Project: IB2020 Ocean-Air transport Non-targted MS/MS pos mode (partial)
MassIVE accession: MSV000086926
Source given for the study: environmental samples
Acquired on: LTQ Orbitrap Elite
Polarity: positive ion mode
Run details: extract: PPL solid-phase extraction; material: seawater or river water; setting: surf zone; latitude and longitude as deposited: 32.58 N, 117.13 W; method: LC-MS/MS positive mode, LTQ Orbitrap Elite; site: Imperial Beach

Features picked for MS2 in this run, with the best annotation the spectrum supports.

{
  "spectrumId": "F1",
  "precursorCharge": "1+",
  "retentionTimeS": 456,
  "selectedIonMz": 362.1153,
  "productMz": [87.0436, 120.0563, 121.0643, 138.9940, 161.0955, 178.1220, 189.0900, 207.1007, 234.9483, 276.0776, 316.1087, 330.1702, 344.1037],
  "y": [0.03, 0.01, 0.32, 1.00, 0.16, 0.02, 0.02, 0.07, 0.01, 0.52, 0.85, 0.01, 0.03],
  "ion": ["C4H7O2+ from *C(C)(C)C(=O)O", "", "C8H9O+", "C7H4ClO+ from *C(=O)c1ccc(Cl)cc1", "C11H13O+", "", "C12H13O2+", "C12H15O3+ from *CCc1ccc(OC(C)(C)C(=O)O)cc1", "", "C15H15ClNO2+ from *Oc1ccc(CCNC(=O)c2ccc(Cl)cc2)cc1", "C18H19ClNO2+ loss of CH2O2", "", "C19H19ClNO3+ loss of H2O"]
}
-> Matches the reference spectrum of bezafibrate. Formula C19H20ClNO4, ion [M+H]+, structure CC(C)(Oc1ccc(CCNC(=O)c2ccc(Cl)cc2)cc1)C(=O)O.

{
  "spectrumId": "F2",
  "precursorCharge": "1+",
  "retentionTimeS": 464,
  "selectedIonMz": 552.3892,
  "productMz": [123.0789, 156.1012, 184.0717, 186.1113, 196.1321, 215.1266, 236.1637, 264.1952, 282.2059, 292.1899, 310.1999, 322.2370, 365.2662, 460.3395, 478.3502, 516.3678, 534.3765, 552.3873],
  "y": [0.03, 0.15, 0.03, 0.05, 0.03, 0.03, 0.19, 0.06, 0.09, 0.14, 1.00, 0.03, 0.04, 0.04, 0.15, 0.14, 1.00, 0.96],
  "ion": ["", "C8H14NO2+", "", "C9H16NO3+", "", "", "C14H22NO2+", "C16H26NO2+", "C16H28NO3+", "C17H26NO3+", "C17H28NO4+", "", "", "", "C28H48NO5+ loss of C3H6O2", "C31H50NO5+ loss of 2 H2O", "C31H52NO6+ loss of H2O", "C31H54NO7+ (precursor)"]
}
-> Best ion formula, uncertain: C31H54NO7+.

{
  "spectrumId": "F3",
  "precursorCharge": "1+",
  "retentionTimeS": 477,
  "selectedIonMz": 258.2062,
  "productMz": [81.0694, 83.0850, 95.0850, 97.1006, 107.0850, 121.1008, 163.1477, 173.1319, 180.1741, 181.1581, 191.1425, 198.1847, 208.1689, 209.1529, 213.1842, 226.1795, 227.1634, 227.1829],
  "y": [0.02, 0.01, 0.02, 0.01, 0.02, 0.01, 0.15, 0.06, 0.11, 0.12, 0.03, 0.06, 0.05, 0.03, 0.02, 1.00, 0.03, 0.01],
  "ion": ["", "", "", "", "", "", "C12H19+ loss of C2H9NO3", "C13H17+ loss of CH11NO3", "C12H22N+ loss of C2H6O3", "C12H21O+ loss of C2H7NO2", "", "C12H24NO+ loss of C2H4O2", "C13H22NO+ loss of CH6O2", "", "", "C13H24NO2+ loss of CH4O", "", ""]
}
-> Likely formula C14H27NO3 ([M+H]+, ion C14H28NO3+).
Structure candidates for C14H27NO3 [M+H]+, most likely first: 0.09 COC(=O)CCCCCCCCCCCC(N)=O (in silico); 0.03 14-amino-14-oxotetradecanoic acid, NC(=O)CCCCCCCCCCCCC(=O)O (in silico); 0.88 none of these

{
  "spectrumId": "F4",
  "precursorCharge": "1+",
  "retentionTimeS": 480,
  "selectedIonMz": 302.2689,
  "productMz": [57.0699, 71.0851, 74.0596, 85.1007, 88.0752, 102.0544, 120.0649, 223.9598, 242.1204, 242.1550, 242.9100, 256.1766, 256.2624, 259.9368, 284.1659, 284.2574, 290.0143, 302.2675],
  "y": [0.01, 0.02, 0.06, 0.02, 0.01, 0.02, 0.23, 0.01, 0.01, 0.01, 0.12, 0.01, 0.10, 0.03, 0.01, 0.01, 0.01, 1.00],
  "ion": ["C4H9+", "C5H11+", "C3H8NO+", "C6H13+", "", "C4H8NO2+", "C4H10NO3+", "", "", "", "", "", "C16H34NO+ loss of CH2O2", "", "", "C17H34NO2+ loss of H2O", "", "C17H36NO3+ (precursor)"]
}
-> Likely formula C17H35NO3 ([M+H]+, ion C17H36NO3+).

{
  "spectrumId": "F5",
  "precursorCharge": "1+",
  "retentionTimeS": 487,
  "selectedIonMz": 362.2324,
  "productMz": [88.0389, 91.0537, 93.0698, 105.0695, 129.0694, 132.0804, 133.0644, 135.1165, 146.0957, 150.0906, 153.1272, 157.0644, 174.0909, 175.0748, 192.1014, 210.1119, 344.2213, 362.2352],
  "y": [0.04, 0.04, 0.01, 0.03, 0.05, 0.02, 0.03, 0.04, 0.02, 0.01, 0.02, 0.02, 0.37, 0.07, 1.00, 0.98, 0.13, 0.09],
  "ion": ["", "", "", "", "C10H9+", "", "", "C10H15+", "", "", "", "", "C11H12NO+", "C11H11O2+", "C11H14NO2+", "C11H16NO3+", "C21H30NO3+ loss of H2O", "C21H32NO4+ (precursor)"]
}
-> Likely formula C21H31NO4 ([M+H]+, ion C21H32NO4+).

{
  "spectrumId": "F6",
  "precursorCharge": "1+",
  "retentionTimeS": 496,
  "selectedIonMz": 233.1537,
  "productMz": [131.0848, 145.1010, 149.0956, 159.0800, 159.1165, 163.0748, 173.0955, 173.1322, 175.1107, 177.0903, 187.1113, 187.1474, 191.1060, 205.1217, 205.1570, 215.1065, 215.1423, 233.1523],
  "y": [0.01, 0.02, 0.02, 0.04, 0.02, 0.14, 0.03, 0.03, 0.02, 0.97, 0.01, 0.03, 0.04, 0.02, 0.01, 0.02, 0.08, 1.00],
  "ion": ["", "", "", "C11H11O+ loss of C4H10O", "", "C10H11O2+ loss of C5H10", "", "", "", "C11H13O2+ loss of C4H8", "", "", "C12H15O2+ loss of C3H6", "", "", "", "C15H19O+ loss of H2O", "C15H21O2+ (precursor)"]
}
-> Ion formula C15H21O2+; adduct and structure open.

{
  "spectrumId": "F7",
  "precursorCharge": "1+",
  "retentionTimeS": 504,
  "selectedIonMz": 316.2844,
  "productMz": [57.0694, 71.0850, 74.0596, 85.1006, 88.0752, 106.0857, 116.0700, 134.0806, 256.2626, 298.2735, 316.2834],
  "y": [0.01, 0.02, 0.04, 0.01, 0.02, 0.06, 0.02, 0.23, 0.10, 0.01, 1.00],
  "ion": ["", "C5H11+", "C3H8NO+", "C6H13+", "C4H10NO+", "C4H12NO2+", "C5H10NO2+", "C5H12NO3+", "C16H34NO+ loss of C2H4O2", "C18H36NO2+ loss of H2O", "C18H38NO3+ (precursor)"]
}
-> Likely formula C18H37NO3 ([M+H]+, ion C18H38NO3+).

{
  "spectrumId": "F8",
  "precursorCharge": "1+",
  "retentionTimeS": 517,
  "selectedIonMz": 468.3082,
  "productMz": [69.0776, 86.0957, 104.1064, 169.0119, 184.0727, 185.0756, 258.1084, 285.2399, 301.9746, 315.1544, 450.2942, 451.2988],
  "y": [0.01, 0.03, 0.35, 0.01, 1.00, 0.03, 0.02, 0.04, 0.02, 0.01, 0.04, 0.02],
  "ion": ["", "", "C5H14NO+", "", "C5H15NO4P+", "", "", "", "", "", "", ""]
}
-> [M+H]+ of LPC 14:0, C22H46NO7P (rule-based lipid annotation). The spectrum gives chain length, not branching or attachment site.

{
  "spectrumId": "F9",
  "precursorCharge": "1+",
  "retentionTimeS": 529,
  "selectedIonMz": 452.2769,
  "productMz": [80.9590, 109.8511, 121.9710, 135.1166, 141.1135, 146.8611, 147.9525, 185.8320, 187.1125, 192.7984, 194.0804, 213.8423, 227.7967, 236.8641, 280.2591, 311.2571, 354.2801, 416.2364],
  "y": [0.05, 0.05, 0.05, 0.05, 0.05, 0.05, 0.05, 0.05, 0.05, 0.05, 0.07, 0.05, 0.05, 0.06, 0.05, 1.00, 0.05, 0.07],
  "ion": ["", "", "", "C10H15+", "", "", "", "", "", "", "C10H12NO3+", "", "", "", "", "C19H35O3+", "", ""]
}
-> Level 3: LPE 16:1 | C21H42NO7P | [M+H]+.

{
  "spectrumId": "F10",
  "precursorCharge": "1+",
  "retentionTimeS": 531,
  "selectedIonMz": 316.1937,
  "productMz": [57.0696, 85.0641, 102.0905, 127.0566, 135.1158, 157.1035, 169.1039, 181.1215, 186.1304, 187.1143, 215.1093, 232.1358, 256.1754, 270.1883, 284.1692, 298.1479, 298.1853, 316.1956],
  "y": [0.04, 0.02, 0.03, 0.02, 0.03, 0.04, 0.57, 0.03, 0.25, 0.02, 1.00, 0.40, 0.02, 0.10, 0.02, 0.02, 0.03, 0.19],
  "ion": ["", "", "", "", "", "", "C10H17S+", "", "C10H20NS+", "", "C11H19O2S+", "C11H22NO2S+ loss of C5H8O", "", "C15H28NOS+ loss of CH2O2", "", "", "", "C16H30NO3S+ (precursor)"]
}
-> Likely formula C16H29NO3S ([M+H]+, ion C16H30NO3S+).

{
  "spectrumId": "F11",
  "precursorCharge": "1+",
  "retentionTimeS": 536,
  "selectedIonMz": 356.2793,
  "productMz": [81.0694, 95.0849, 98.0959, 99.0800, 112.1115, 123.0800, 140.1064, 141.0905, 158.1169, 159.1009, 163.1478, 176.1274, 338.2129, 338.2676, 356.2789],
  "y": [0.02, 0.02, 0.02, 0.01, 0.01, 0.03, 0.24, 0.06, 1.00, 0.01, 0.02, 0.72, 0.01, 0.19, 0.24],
  "ion": ["", "", "", "", "C7H14N+", "C8H11O+", "C8H14NO+", "", "C8H16NO2+", "", "C12H19+", "C8H18NO3+", "", "C20H36NO3+ loss of H2O", "C20H38NO4+ (precursor)"]
}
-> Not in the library, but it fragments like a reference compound (CC(C)CC1NC(=O)CCCCCCCC(C)OC(=O)CC1O) offset by +28.0313 = +C2H4. (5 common, 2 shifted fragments) So [M+H]+ of C20H37NO4. Treat the relationship as a lead only.

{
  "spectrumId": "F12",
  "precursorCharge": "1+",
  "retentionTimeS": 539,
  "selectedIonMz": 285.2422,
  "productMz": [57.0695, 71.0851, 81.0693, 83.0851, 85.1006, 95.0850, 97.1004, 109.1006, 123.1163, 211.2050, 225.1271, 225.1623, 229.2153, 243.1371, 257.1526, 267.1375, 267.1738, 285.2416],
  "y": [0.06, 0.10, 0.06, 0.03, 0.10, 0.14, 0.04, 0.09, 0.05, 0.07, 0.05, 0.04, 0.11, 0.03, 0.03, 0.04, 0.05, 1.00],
  "ion": ["C4H9+", "C5H11+", "C6H9+", "C6H11+", "C6H13+", "C7H11+", "C7H13+", "C8H13+", "C9H15+", "C14H27O+ loss of C3H6O2", "", "", "C14H29O2+ loss of C3H4O", "", "", "", "", "C17H33O3+ (precursor)"]
}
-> Ion formula C17H33O3+; adduct and structure open.

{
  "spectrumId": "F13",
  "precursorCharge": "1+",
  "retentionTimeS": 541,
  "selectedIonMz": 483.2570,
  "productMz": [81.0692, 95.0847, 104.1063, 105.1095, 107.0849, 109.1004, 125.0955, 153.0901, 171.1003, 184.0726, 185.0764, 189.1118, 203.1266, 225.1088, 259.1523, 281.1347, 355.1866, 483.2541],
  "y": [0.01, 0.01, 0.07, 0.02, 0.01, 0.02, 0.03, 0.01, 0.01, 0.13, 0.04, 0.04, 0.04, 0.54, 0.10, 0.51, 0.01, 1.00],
  "ion": ["", "", "", "", "", "", "C8H13O+", "", "", "C9H12O4+•", "", "C9H17O4+", "C10H19O4+", "C10H18NaO4+", "C13H23O5+", "C13H22NaO5+", "", "C23H40NaO9+ (precursor)"]
}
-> Likely formula C23H40O9 ([M+Na]+, ion C23H40NaO9+).

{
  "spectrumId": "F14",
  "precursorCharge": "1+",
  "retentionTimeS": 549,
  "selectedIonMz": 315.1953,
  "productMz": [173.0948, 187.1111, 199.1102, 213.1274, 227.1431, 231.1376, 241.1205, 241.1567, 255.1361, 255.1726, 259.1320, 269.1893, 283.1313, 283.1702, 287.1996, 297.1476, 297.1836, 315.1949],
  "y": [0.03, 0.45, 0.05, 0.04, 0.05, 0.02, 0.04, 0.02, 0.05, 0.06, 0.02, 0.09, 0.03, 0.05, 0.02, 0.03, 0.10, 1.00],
  "ion": ["C12H13O+", "C13H15O+", "C14H15O+", "C15H17O+", "", "C15H19O2+ loss of C5H8O", "C16H17O2+ loss of C4H10O", "C17H21O+ loss of C3H6O2", "C17H19O2+ loss of C3H8O", "C18H23O+ loss of C2H4O2", "C16H19O3+ loss of C4H8", "C19H25O+ loss of CH2O2", "", "", "C19H27O2+ loss of CO", "", "C20H25O2+ loss of H2O", "C20H27O3+ (precursor)"]
}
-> Ion formula C20H27O3+; adduct and structure open.

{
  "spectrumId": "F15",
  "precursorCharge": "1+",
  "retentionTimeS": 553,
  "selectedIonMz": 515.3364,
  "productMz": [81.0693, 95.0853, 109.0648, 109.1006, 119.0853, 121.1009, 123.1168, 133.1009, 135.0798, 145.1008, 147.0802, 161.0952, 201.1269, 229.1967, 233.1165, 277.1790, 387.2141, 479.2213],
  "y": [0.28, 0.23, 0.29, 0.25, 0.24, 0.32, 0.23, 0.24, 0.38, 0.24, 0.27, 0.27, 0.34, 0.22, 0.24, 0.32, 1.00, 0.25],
  "ion": ["C6H9+", "C7H11+", "C7H9O+", "C8H13+", "C9H11+", "C9H13+", "C9H15+", "C10H13+", "C9H11O+", "C11H13+", "C10H11O+", "C11H13O+", "C14H17O+", "", "C14H17O3+", "C17H25O3+", "C23H31O5+", ""]
}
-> Ion formula C31H47O6+; adduct and structure open.
Structure candidates for C31H46O6 [M+H]+, most likely first: 0.07 Globostellatic acid D, G, COC(C=CC(C)=CC=CC(C)=C1C(=O)CC2C1(C)CCC1C2(C)CCC(O)C1(C)C(=O)O)C(C)(C)O; 0.03 CC1CCC2(C)CCC3(C)C(=CC(=O)C4C5(C)CCC(OC(=O)O)C(C)(C(=O)O)C5CCC43C)C2C1C; 0.90 none of these

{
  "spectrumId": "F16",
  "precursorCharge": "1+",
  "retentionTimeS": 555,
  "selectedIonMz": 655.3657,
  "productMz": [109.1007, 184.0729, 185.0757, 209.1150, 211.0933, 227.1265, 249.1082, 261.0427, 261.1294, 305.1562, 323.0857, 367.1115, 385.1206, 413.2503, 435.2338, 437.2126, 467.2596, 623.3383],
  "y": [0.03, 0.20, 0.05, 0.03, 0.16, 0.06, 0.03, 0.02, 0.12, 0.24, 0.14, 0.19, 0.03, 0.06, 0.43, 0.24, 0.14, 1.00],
  "ion": ["", "C9H12O4+•", "", "", "C9H16NaO4+", "C12H19O4+", "", "", "C10H22NaO6+", "C12H26NaO7+", "", "", "", "", "C22H36NaO7+", "C21H34NaO8+", "C23H40NaO8+", "C31H52NaO11+ loss of CH4O"]
}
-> Likely formula C32H56O12 ([M+Na]+, ion C32H56NaO12+).

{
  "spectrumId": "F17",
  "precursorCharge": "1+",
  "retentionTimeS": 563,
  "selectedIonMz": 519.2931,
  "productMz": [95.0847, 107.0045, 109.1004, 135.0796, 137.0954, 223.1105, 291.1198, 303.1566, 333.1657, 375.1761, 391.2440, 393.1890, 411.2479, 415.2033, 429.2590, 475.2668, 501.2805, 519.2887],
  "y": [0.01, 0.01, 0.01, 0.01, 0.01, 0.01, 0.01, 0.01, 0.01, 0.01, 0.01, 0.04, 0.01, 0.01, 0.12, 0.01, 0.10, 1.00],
  "ion": ["C7H11+", "", "C8H13+", "C9H11O+", "C9H13O+", "C16H15O+", "C14H20NaO5+", "", "C17H26NaO5+", "C19H28NaO6+", "C21H36NaO5+", "C21H29O7+", "C24H36NaO4+", "", "C24H38NaO5+ loss of C3H6O3", "", "C27H42NaO7+ loss of H2O", "C27H44NaO8+ (precursor)"]
}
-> Likely formula C27H44O8 ([M+Na]+, ion C27H44NaO8+).

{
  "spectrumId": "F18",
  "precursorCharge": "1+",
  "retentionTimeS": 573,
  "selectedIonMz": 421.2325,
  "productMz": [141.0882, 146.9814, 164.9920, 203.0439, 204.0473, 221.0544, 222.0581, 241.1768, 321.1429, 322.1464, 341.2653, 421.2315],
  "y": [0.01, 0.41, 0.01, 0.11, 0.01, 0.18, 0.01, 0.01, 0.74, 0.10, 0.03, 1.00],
  "ion": ["", "C2H5NaO4P+", "", "C6H13NaO4P+", "", "C6H15NaO5P+", "", "", "C12H27NaO6P+", "", "", "C18H39NaO7P+ (precursor)"]
}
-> Likely formula C18H39O7P ([M+Na]+, ion C18H39NaO7P+).
Structure candidates for C18H39O7P [M+Na]+, most likely first: 0.17 Tri(butoxyethyl)phosphate, CCCCOCCOP(=O)(OCCOCCCC)OCCOCCCC; 0.83 none of these

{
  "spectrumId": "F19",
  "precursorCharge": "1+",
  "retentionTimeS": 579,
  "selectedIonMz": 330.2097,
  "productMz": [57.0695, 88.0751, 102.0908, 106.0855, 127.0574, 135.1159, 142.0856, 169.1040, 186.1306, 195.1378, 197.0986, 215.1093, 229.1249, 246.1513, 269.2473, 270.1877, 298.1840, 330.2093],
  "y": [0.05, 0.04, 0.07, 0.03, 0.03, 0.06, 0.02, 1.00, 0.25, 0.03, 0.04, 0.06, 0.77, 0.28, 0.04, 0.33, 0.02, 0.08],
  "ion": ["C4H9+", "C4H10NO+", "C5H12NO+", "", "", "C10H15+", "", "C10H17S+", "C10H20NS+", "", "", "C11H19O2S+", "C12H21O2S+", "C12H24NO2S+ loss of C5H8O", "", "C15H28NOS+ loss of C2H4O2", "", "C17H32NO3S+ (precursor)"]
}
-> Likely formula C17H31NO3S ([M+H]+, ion C17H32NO3S+).

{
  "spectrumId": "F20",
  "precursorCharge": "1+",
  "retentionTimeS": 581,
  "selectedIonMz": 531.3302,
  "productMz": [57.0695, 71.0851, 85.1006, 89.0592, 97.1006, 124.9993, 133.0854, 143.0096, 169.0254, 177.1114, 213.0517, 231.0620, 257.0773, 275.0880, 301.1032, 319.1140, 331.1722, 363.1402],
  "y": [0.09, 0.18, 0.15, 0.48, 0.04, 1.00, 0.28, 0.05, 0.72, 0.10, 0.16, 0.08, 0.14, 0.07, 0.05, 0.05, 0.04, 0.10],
  "ion": ["C4H9+", "C5H11+", "C6H13+", "C4H9O2+", "C7H13+", "C2H6O4P+", "C6H13O3+", "C2H8O5P+", "C4H10O5P+", "C8H17O4+", "C6H14O6P+", "C6H16O7P+", "C8H18O7P+", "C8H20O8P+", "C10H22O8P+", "C10H24O9P+", "", "C12H28O10P+"]
}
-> Likely formula C24H51O10P ([M+H]+, ion C24H52O10P+). Class: Organic phosphoric acids and derivatives.
Structure candidates for C24H51O10P [M+H]+, most likely first: 0.21 CCCCCCCCCCCCOCCOCCOCCOCCOCCOCCOP(=O)(O)O (in silico); 0.79 none of these
